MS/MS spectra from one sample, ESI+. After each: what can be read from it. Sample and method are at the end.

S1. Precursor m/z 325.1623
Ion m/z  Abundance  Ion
55.984  1
57.992  2
103.911  2
149.096  2  C10H13O+
197.183  2
201.795  2
267.121  2  C12H20NaO5+ (C3H6O lost)
307.152  15  C15H24NaO5+ (H2O lost)
308.155  3
316.301  2
325.162  100  C15H26NaO6+ (precursor)
ID: Composition C15H26NaO6+; not identified further. (p = 0.91). It comes off at 141 s.

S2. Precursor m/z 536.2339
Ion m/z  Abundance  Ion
61.938  4
74.024  5
85.029  4  C4H5O2+
87.045  12  C4H7O2+
89.060  6  C4H9O2+
97.029  16  C5H5O2+
103.039  12  C4H7O3+
122.969  5
135.081  5  C9H11O+
151.863  4
163.075  11  C10H11O2+
167.070  12  C9H11O3+
172.964  4
185.081  14  C9H13O4+
192.166  4
195.102  100  C11H15O3+
196.105  12
202.260  5
252.242  5
263.092  7  C14H15O5+
331.097  5
360.023  5
ID: C23H38NO13+; most likely C23H34O13 as [M+NH4]+. No structure assigned. (p = 0.94). It comes off at 160 s.

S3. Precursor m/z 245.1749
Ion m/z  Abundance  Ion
71.050  35  C4H7O+
74.097  32
85.065  26  C5H9O+
93.071  20  C7H9+
99.045  28  C5H7O2+
99.081  37  C6H11O+
109.102  56  C8H13+
121.101  30  C9H13+
123.081  86  C8H11O+
124.087  97
125.096  27  C8H13O+
127.076  21  C7H11O2+
127.112  43  C8H15O+
133.101  43  C10H13+
139.112  20  C9H15O+
151.112  69  C10H15O+ (C3H10O3 lost)
163.112  20  C11H15O+ (C2H10O3 lost)
173.133  22  C13H17+ (H8O4 lost)
191.143  31  C13H19O+ (3 H2O lost)
209.154  100  C13H21O2+ (2 H2O lost)
210.158  16
211.133  18  C12H19O3+ (CH6O lost)
ID: C13H25O4+; most likely C13H24O4 as [M+H]+. No structure assigned. (p = 0.91). It comes off at 162 s.

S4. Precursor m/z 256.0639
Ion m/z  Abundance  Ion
132.045  6  C8H6NO+
136.022  7  C7H6NS+
148.039  2
149.060  2
150.055  6  C8H8NO2+
163.063  4
164.016  14  C8H6NOS+ (C3H8O3 lost)
178.050  17  C9H8NO3+ (C2H6OS lost)
181.019  11  C8H7NO2S+•
196.043  11  C9H10NO2S+ (C2H4O2 lost)
224.038  100  C10H10NO3S+ (CH4O lost)
225.041  12
226.033  3
256.064  21  C11H14NO4S+ (precursor)
ID: C11H14NO4S+; most likely C11H13NO4S as [M+H]+. No structure assigned. (p = 0.95). It comes off at 200 s.

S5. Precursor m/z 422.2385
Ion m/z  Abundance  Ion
69.071  12  C5H9+
79.055  8  C6H7+
81.070  7  C6H9+
83.086  8  C6H11+
97.065  7  C6H9O+
97.102  22  C7H13+
101.060  5  C5H9O2+
123.042  9
125.060  9  C7H9O2+
125.096  36  C8H13O+
143.070  41  C7H11O3+
144.074  5
161.081  7  C7H13O4+
171.102  13  C9H15O3+
189.112  25  C9H17O4+
199.096  36  C10H15O4+
217.107  28  C10H17O5+
227.128  100  C12H19O4+
228.131  11
245.138  26
387.201  55
388.204  13
ID: Ion formula probably C19H36NO9+. It comes off at 220 s.

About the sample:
Organism: Homo sapiens
Mass spectrometer: Q Exactive
Study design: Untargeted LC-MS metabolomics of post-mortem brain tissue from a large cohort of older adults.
Material: brain tissue
Title: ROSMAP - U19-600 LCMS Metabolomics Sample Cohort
Keywords: brain
